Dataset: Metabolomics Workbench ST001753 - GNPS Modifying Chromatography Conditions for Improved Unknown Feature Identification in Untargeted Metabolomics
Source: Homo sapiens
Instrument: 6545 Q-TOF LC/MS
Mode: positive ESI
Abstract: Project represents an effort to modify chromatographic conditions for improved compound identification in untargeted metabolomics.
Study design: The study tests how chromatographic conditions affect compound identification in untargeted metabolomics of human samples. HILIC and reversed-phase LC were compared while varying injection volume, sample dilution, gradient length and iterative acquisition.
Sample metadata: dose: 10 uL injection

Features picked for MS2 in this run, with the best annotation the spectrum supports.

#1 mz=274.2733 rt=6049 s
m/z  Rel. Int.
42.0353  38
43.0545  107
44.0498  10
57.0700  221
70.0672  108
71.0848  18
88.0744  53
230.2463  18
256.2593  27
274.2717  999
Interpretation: The ion is C16H36NO2+.
Peaks: 274.2717 = C16H36NO2+ (precursor); 230.2463 = C14H32NO+ loss of C2H4O; 88.0744 = C4H10NO+ loss of C12H26O; 71.0848 = C5H11+; 57.0700 = C4H9+; 44.0498 = C2H6N+; 43.0545 = C3H7+
Possible structures (probability): Lauryldiethanolamine, CCCCCCCCCCCCN(CCO)CCO as [M+H]+ 0.19; Palmitic acid, CCCCCCCCCCCCCCCC(=O)O as [M+NH4]+ 0.12; not listed 0.69

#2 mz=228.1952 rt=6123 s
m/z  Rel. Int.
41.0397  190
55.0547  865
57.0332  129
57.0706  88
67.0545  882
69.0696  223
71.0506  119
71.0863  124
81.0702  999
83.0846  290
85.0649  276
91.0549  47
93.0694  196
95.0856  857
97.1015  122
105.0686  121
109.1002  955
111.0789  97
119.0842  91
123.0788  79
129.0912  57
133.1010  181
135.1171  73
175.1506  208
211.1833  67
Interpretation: The ion is C13H26NO2+.
Peaks: 135.1171 = C10H15+ loss of C3H11NO2; 133.1010 = C10H13+ loss of C3H13NO2; 129.0912 = C7H13O2+ loss of C6H13N; 119.0842 = C9H11+ loss of C4H15NO2; 109.1002 = C8H13+ loss of C5H13NO2; 105.0686 = C8H9+ loss of C5H17NO2; 97.1015 = C7H13+ loss of C6H13NO2; 95.0856 = C7H11+ loss of C6H15NO2; 93.0694 = C7H9+ loss of C6H17NO2; 91.0549 = C7H7+ loss of C6H19NO2; 85.0649 = C5H9O+ loss of C8H17NO; 83.0846 = C6H11+ loss of C7H15NO2; 81.0702 = C6H9+ loss of C7H17NO2; 71.0863 = C5H11+ loss of C8H15NO2; 69.0696 = C5H9+ loss of C8H17NO2; 67.0545 = C5H7+ loss of C8H19NO2; 57.0706 = C4H9+ loss of C9H17NO2; 57.0332 = C3H5O+ loss of C10H21NO; 55.0547 = C4H7+ loss of C9H19NO2; 41.0397 = C3H5+ loss of C10H21NO2

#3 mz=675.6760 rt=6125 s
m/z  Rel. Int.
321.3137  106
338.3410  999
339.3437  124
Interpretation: The ion is C44H87N2O2+. Class: Fatty Acyls.
Peaks: 338.3410 = C22H44NO+; 321.3137 = C22H41O+

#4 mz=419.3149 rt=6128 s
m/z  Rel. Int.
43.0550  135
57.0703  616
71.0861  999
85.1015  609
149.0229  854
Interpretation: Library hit: Bis(3,5,5-trimethylhexyl) phthalate; C26H42O4; [M+H]+; CC(CCOC(=O)c1ccccc1C(=O)OCCC(C)CC(C)(C)C)CC(C)(C)C. Isomers are not excluded.
Peaks: 149.0229 = C8H5O3+; 85.1015 = C6H13+; 71.0861 = C5H11+; 57.0703 = C4H9+; 43.0550 = C3H7+

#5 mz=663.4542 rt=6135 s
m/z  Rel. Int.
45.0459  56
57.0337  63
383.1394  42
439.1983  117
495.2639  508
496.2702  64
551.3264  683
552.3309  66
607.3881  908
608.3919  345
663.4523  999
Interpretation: C42H63O4P, seen as [M+H]+. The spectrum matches Tris(2,4-di-tert-butylphenyl)phosphate, CC(C)(C)c1ccc(OP(=O)(Oc2ccc(C(C)(C)C)cc2C(C)(C)C)Oc2ccc(C(C)(C)C)cc2C(C)(C)C)c(C(C)(C)C)c1 (MSI level 2). Regioisomers cannot be ruled out by MS2. (Organic acids and derivatives / Organic phosphoric acids and derivatives).
Peaks: 663.4523 = C42H64O4P+ (precursor); 607.3881 = C38H56O4P+ loss of C4H8; 551.3264 = C34H48O4P+ loss of C8H16; 495.2639 = C30H40O4P+ loss of C12H24; 383.1394 = C22H24O4P+

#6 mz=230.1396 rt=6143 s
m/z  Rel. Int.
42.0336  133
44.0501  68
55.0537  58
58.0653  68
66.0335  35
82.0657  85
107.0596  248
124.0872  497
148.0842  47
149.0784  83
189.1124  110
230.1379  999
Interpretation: The ion is C12H16N5+. Class: Diazines.
Peaks: 230.1379 = C12H16N5+ (precursor); 189.1124 = C10H13N4+ loss of C2H3N; 124.0872 = C6H10N3+ loss of C6H6N2; 107.0596 = C6H7N2+ loss of C6H9N3; 82.0657 = C5H8N+ loss of C7H8N4; 66.0335 = C4H4N+ loss of C8H12N4; 58.0653 = C3H8N+ loss of C9H8N4; 55.0537 = C4H7+ loss of C8H9N5; 44.0501 = C2H6N+ loss of C10H10N4; 42.0336 = C2H4N+ loss of C10H12N4

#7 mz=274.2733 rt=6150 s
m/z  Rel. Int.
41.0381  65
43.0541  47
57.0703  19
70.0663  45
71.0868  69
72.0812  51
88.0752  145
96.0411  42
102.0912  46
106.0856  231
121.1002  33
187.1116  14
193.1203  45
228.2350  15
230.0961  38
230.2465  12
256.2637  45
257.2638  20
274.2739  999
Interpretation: The ion is C16H36NO2+. Class: Organonitrogen compounds.
Peaks: 274.2739 = C16H36NO2+ (precursor); 256.2637 = C16H34NO+ loss of H2O; 230.2465 = C14H32NO+ loss of C2H4O; 121.1002 = C9H13+ loss of C7H23NO2; 106.0856 = C4H12NO2+ loss of C12H24; 102.0912 = C5H12NO+ loss of C11H24O; 88.0752 = C4H10NO+ loss of C12H26O; 72.0812 = C4H10N+; 71.0868 = C5H11+; 70.0663 = C4H8N+; 57.0703 = C4H9+; 43.0541 = C3H7+; 41.0381 = C3H5+
Possible structures (probability): Palmitic acid, CCCCCCCCCCCCCCCC(=O)O as [M+NH4]+ 0.30; Lauryldiethanolamine, CCCCCCCCCCCCN(CCO)CCO as [M+H]+ 0.11; not listed 0.59

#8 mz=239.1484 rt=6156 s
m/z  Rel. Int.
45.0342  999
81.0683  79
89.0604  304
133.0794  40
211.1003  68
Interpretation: Likely formula C10H22O6 ([M+H]+, ion C10H23O6+). Class: Organooxygen compounds.
Peaks: 89.0604 = C4H9O2+ loss of C6H14O4; 45.0342 = C2H5O+ loss of C8H18O5
Possible structures for C10H22O6 [M+H]+ (probability): pentaethylene glycol, OCCOCCOCCOCCOCCO 0.30; not listed 0.70

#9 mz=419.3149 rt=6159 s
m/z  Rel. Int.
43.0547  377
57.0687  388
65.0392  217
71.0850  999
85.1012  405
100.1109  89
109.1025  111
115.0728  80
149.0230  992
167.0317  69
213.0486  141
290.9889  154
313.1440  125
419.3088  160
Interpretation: [M+H]+ of C26H42O4. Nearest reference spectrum Bis(3,5,5-trimethylhexyl) phthalate, CC(CCOC(=O)c1ccccc1C(=O)OCCC(C)CC(C)(C)C)CC(C)(C)C; the fit is partial, so an isomer is as likely. Alternative with the same formula: Diisononyl phthalate (CC(C)CCCCCCOC(=O)c1ccccc1C(=O)OCCCCCCC(C)C).
Peaks: 149.0230 = C8H5O3+; 85.1012 = C6H13+; 71.0850 = C5H11+; 57.0687 = C4H9+; 43.0547 = C3H7+

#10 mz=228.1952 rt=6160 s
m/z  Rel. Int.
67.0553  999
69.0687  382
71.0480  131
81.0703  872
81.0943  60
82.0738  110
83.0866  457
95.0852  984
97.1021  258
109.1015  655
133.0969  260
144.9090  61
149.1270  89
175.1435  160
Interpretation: The ion is C13H26NO2+.
Peaks: 109.1015 = C8H13+ loss of C5H13NO2; 97.1021 = C7H13+ loss of C6H13NO2; 95.0852 = C7H11+ loss of C6H15NO2; 83.0866 = C6H11+ loss of C7H15NO2; 81.0703 = C6H9+ loss of C7H17NO2; 71.0480 = C4H7O+ loss of C9H19NO; 69.0687 = C5H9+ loss of C8H17NO2; 67.0553 = C5H7+ loss of C8H19NO2

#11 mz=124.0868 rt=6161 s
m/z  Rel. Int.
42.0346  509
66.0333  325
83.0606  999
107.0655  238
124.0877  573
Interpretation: The ion is C6H10N3+.
Peaks: 124.0877 = C6H10N3+ (precursor); 83.0606 = C4H7N2+ loss of C2H3N; 66.0333 = C4H4N+ loss of C2H6N2; 42.0346 = C2H4N+ loss of C4H6N2

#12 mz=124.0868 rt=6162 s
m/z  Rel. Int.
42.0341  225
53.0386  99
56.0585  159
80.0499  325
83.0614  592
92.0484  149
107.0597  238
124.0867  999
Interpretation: The ion is C6H10N3+.
Peaks: 124.0867 = C6H10N3+ (precursor); 107.0597 = C6H7N2+ loss of NH3; 83.0614 = C4H7N2+ loss of C2H3N; 80.0499 = C5H6N+ loss of CH4N2; 53.0386 = C4H5+ loss of C2H5N3; 42.0341 = C2H4N+ loss of C4H6N2

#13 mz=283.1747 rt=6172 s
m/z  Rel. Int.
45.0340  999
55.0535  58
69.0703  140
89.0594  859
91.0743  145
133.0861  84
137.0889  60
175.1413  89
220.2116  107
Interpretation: Hexaethylene glycol, OCCOCCOCCOCCOCCOCCO or a close isomer (C12H26O7, [M+H]+). Class: Organooxygen compounds.
Peaks: 133.0861 = C6H13O3+ loss of C6H14O4; 91.0743 = C4H11O2+ loss of C8H16O5; 89.0594 = C4H9O2+ loss of C8H18O5; 69.0703 = C5H9+; 55.0535 = C4H7+; 45.0340 = C2H5O+
Possible structures for C12H26O7 [M+H]+ (probability): Hexaethylene glycol, OCCOCCOCCOCCOCCOCCO 0.46; not listed 0.54

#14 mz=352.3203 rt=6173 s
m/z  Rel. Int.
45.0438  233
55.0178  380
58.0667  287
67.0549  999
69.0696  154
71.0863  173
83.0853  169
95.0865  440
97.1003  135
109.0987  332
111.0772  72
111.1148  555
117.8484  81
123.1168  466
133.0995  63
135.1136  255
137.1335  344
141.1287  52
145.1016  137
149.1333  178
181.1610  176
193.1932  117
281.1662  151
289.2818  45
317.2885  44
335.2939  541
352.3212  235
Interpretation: The ion is C22H42NO2+.
Peaks: 352.3212 = C22H42NO2+ (precursor); 335.2939 = C22H39O2+ loss of NH3; 149.1333 = C11H17+; 145.1016 = C11H13+; 137.1335 = C10H17+; 123.1168 = C9H15+; 97.1003 = C7H13+; 95.0865 = C7H11+; 83.0853 = C6H11+; 71.0863 = C5H11+; 69.0696 = C5H9+; 67.0549 = C5H7+; 55.0178 = C3H3O+

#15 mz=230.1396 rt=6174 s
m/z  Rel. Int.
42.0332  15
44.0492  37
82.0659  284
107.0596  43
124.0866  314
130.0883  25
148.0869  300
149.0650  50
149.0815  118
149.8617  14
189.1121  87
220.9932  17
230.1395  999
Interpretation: The ion is C12H16N5+. Class: Diazines.
Peaks: 230.1395 = C12H16N5+ (precursor); 189.1121 = C10H13N4+ loss of C2H3N; 149.0815 = C7H9N4+ loss of C5H7N; 148.0869 = C8H10N3+ loss of C4H6N2; 124.0866 = C6H10N3+ loss of C6H6N2; 107.0596 = C6H7N2+ loss of C6H9N3; 82.0659 = C5H8N+ loss of C7H8N4; 44.0492 = C2H6N+ loss of C10H10N4; 42.0332 = C2H4N+ loss of C10H12N4

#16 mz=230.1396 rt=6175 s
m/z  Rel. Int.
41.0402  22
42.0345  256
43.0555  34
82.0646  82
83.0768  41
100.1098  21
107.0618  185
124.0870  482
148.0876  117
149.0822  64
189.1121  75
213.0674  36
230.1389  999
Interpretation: The ion is C12H16N5+. Class: Diazines.
Peaks: 230.1389 = C12H16N5+ (precursor); 189.1121 = C10H13N4+ loss of C2H3N; 149.0822 = C7H9N4+ loss of C5H7N; 148.0876 = C8H10N3+ loss of C4H6N2; 124.0870 = C6H10N3+ loss of C6H6N2; 82.0646 = C5H8N+ loss of C7H8N4; 43.0555 = C3H7+ loss of C9H9N5; 42.0345 = C2H4N+ loss of C10H12N4

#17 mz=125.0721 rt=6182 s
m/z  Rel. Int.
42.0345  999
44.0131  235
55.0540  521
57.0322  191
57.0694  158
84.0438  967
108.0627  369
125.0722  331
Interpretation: The ion is C6H9N2O+.
Peaks: 125.0722 = C6H9N2O+ (precursor); 84.0438 = C4H6NO+ loss of C2H3N; 57.0694 = C4H9+ loss of C2N2O; 57.0322 = C3H5O+ loss of C3H4N2; 55.0540 = C4H7+ loss of C2H2N2O; 44.0131 = CH2NO+ loss of C5H7N; 42.0345 = C2H4N+ loss of C4H5NO

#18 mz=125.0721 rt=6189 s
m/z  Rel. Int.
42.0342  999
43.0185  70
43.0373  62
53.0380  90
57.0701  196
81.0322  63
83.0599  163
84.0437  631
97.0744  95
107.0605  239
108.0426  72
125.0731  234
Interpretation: The ion is C6H9N2O+.
Peaks: 107.0605 = C6H7N2+ loss of H2O; 84.0437 = C4H6NO+ loss of C2H3N; 83.0599 = C4H7N2+ loss of C2H2O; 81.0322 = C5H5O+ loss of CH4N2; 57.0701 = C4H9+ loss of C2N2O; 53.0380 = C4H5+ loss of C2H4N2O; 43.0185 = C2H3O+ loss of C4H6N2; 42.0342 = C2H4N+ loss of C4H5NO
